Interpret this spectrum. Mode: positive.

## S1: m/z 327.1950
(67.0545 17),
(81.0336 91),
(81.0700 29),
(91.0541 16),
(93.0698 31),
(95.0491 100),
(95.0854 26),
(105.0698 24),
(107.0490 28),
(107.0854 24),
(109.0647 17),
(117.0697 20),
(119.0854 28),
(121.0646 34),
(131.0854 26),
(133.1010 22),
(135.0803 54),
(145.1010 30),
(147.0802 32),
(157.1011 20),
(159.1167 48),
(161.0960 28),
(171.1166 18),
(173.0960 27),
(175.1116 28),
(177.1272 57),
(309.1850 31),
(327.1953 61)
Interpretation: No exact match. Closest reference: Gestodene, C#CC1(O)C=CC2C3CCC4=CC(=O)CCC4C3CCC21CC ([M+H]+ 311.2006), shifted by +15.9949 (+O). 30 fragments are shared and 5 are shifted. Ion C21H27O3+, neutral C21H26O3. The link is tentative. RT 387 s.
Peaks:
81.0336 C5H5O+
81.0700 C6H9+
91.0541 C7H7+
93.0698 C7H9+
95.0491 C6H7O+
95.0854 C7H11+
105.0698 C8H9+
107.0490 C7H7O+
107.0854 C8H11+
109.0647 C7H9O+
117.0697 C9H9+
119.0854 C9H11+
121.0646 C8H9O+
131.0854 C10H11+
135.0803 C9H11O+
145.1010 C11H13+
147.0802 C10H11O+
157.1011 C12H13+
159.1167 C12H15+
161.0960 C11H13O+
171.1166 C13H15+
173.0960 C12H13O+
175.1116 C12H15O+
177.1272 C12H17O+
309.1850 C21H25O2+
327.1953 precursor

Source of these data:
Source given for the study: environmental samples
Instrument: Q Exactive
Preparation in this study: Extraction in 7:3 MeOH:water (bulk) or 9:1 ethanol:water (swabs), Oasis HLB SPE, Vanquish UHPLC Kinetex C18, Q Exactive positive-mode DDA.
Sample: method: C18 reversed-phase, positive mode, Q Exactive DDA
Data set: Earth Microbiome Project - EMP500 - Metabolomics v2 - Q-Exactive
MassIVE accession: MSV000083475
